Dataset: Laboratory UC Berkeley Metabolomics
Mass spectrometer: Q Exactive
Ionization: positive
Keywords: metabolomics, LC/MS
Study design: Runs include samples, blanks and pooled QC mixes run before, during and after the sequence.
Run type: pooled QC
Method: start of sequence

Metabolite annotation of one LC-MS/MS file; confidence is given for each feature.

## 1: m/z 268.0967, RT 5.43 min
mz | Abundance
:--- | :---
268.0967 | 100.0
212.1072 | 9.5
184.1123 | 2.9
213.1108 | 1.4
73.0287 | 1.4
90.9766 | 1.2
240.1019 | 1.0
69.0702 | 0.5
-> Ion formula C16H14NO3+; adduct and structure open.
Peak assignments: 73.0287 C3H5O2+ | 184.1123 C13H14N+ | 212.1072 C14H14NO+ | 240.1019 C15H14NO2+ | 268.0967 precursor

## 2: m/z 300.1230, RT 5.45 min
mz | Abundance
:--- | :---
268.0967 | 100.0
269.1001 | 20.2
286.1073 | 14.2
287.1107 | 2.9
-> Ion C17H18NO4+, likely [M+H]+ of C17H17NO4; structure open. Class: Coumarins and derivatives.
Candidates for C17H17NO4 [M+H]+, with the chance of each: COC(=O)c1cc2cc3c4c(c2oc1=O)CCCN4CCC3 (in silico) (0.20) | not listed (0.80)
Peak assignments: 268.0967 C16H14NO3+ | 286.1073 C16H16NO4+

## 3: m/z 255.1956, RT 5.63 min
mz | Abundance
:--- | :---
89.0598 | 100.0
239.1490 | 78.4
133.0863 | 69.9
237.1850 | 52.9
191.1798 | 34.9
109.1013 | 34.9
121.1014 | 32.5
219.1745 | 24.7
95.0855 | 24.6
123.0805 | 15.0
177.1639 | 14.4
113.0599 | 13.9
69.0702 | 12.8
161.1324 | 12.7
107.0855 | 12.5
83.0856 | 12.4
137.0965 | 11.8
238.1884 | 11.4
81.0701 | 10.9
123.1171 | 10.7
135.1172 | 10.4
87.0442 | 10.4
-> Ion formula C15H27O3+; adduct and structure open. This ion alone may not settle the call.
Peak assignments: 69.0702 C5H9+ | 81.0701 C6H9+ | 83.0856 C6H11+ | 87.0442 C4H7O2+ | 95.0855 C7H11+ | 107.0855 C8H11+ | 109.1013 C8H13+ | 113.0599 C6H9O2+ | 121.1014 C9H13+ | 123.0805 C8H11O+ | 123.1171 C9H15+ | 135.1172 C10H15+ | 137.0965 C9H13O+ | 161.1324 C12H17+ | 177.1639 C13H21+ | 191.1798 C14H23+ | 219.1745 C15H23O+ | 237.1850 C15H25O2+

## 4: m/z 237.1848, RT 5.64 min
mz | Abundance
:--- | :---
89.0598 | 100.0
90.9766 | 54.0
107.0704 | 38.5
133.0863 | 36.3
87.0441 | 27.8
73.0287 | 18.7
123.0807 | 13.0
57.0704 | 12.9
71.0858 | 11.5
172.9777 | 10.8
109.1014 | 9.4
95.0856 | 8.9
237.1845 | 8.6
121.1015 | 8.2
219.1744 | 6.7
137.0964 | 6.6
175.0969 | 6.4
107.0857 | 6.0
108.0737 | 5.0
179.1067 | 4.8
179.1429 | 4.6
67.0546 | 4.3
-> Ion C15H25O2+, likely [M+H]+ of C15H24O2; structure open.
Peak assignments: 57.0704 C4H9+ | 67.0546 C5H7+ | 71.0858 C5H11+ | 73.0287 C3H5O2+ | 87.0441 C4H7O2+ | 95.0856 C7H11+ | 107.0857 C8H11+ | 109.1014 C8H13+ | 121.1015 C9H13+ | 123.0807 C8H11O+ | 137.0964 C9H13O+ | 179.1067 C11H15O2+ | 179.1429 C12H19O+ | 219.1744 C15H23O+ | 237.1845 precursor

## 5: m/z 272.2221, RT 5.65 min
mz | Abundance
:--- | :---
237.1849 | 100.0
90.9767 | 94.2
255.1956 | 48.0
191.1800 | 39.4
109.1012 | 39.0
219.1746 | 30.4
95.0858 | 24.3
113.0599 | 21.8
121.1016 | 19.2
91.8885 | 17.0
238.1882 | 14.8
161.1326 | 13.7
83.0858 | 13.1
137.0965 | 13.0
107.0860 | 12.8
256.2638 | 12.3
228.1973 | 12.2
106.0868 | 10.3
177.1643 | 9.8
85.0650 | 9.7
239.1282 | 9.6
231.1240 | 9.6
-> Ion C15H30NO3+, likely [M+NH4]+ of C15H26O3; structure open.
Peak assignments: 83.0858 C6H11+ | 85.0650 C5H9O+ | 95.0858 C7H11+ | 107.0860 C8H11+ | 109.1012 C8H13+ | 113.0599 C6H9O2+ | 121.1016 C9H13+ | 137.0965 C9H13O+ | 161.1326 C12H17+ | 177.1643 C13H21+ | 191.1800 C14H23+ | 219.1746 C15H23O+ | 237.1849 C15H25O2+ | 255.1956 C15H27O3+

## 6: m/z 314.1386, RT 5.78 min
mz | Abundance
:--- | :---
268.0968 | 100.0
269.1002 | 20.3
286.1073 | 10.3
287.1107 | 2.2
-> C18H19NO4, seen as [M+H]+; assigned to Coumarin 314, CCOC(=O)c1cc2cc3c4c(c2oc1=O)CCCN4CCC3.
Candidates for C18H19NO4 [M+H]+, with the chance of each: Coumarin 314, CCOC(=O)c1cc2cc3c4c(c2oc1=O)CCCN4CCC3 (0.93) | not listed (0.07)
Peak assignments: 268.0968 C16H14NO3+ | 286.1073 C16H16NO4+

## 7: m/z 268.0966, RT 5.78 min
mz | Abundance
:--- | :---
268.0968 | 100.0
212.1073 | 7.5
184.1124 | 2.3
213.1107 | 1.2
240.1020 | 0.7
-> Ion formula C16H14NO3+; adduct and structure open. Class: Coumarins and derivatives.
Candidates for C16H15NO4 [M+H-H2O]+, with the chance of each: Coumarin 343, O=C(O)c1cc2cc3c4c(c2oc1=O)CCCN4CCC3 (0.30) | not listed (0.70)
Peak assignments: 184.1124 C13H14N+ | 212.1073 C14H14NO+ | 240.1020 C15H14NO2+ | 268.0968 precursor

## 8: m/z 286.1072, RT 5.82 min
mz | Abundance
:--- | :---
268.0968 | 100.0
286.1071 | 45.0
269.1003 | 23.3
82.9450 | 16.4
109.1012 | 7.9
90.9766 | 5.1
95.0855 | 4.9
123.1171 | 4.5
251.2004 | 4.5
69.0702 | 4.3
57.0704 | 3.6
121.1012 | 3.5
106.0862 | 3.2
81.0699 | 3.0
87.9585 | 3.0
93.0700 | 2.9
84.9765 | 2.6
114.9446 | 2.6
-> Ion formula C16H16NO4+; adduct and structure open.
Peak assignments: 69.0702 C5H9+ | 95.0855 C7H11+ | 268.0968 C16H14NO3+ | 286.1071 precursor

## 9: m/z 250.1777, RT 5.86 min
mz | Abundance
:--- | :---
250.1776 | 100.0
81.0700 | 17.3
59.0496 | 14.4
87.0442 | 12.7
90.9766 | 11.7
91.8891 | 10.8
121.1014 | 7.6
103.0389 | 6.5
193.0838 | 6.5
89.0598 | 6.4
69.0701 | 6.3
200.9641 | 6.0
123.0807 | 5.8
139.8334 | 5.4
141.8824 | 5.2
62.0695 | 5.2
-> Ion formula C13H25NNaO2+; adduct and structure open. This ion alone may not settle the call.
Peak assignments: 59.0496 C3H7O+ | 69.0701 C5H9+ | 81.0700 C6H9+ | 87.0442 C4H7O2+ | 121.1014 C9H13+ | 123.0807 C8H11O+ | 250.1776 precursor

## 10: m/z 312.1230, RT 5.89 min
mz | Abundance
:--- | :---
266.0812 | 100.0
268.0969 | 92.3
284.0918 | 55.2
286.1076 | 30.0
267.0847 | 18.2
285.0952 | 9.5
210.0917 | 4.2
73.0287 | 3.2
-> Ion formula C18H18NO4+; adduct and structure open.
Peak assignments: 210.0917 C14H12NO+ | 266.0812 C16H12NO3+ | 268.0969 C16H14NO3+ | 284.0918 C16H14NO4+ | 286.1076 C16H16NO4+

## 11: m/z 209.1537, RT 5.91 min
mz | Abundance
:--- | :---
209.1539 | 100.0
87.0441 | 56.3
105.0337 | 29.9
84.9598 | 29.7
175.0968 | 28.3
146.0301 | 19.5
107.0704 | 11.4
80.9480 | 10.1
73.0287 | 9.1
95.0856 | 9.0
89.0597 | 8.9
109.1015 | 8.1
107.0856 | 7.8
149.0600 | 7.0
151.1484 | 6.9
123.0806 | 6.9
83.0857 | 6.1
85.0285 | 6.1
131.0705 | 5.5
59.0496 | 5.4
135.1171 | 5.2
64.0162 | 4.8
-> Ion formula C13H21O2+; adduct and structure open.
Candidates for C13H20O2 [M+H]+, with the chance of each: CC(=O)C=CC12OC1(C)CCCC2(C)C (0.24) | Carvyl propionate, C=C(C)C1CC=C(C)C(OC(=O)CC)C1 (0.03) | not listed (0.73)
Peak assignments: 59.0496 C3H7O+ | 73.0287 C3H5O2+ | 83.0857 C6H11+ | 85.0285 C4H5O2+ | 87.0441 C4H7O2+ | 95.0856 C7H11+ | 105.0337 C7H5O+ | 107.0856 C8H11+ | 109.1015 C8H13+ | 123.0806 C8H11O+ | 135.1171 C10H15+ | 151.1484 C11H19+ | 209.1539 precursor

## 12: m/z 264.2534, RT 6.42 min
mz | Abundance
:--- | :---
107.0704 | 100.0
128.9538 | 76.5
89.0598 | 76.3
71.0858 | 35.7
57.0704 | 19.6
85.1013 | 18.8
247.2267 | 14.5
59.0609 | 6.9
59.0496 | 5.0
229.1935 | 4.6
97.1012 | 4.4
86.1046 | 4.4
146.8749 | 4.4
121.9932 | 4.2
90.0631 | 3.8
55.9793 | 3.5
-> Ion C14H34NO3+, likely [M+NH4]+ of C14H30O3; structure open.
Candidates for C14H30O3 [M+NH4]+, with the chance of each: 2-(2-decoxyethoxy)ethanol, CCCCCCCCCCOCCOCCO (0.40) | 2-[2-(8-methylnonoxy)ethoxy]ethanol, CC(C)CCCCCCCOCCOCCO (0.09) | 2-[2-(7-methylnonoxy)ethoxy]ethanol, CCC(C)CCCCCCOCCOCCO (0.04) | 2-[2-(3-methylnonoxy)ethoxy]ethanol, CCCCCCC(C)CCOCCOCCO (0.03) | not listed (0.44)
Peak assignments: 57.0704 C4H9+ | 59.0496 C3H7O+ | 71.0858 C5H11+ | 85.1013 C6H13+ | 97.1012 C7H13+ | 107.0704 C4H11O3+ | 247.2267 C14H31O3+
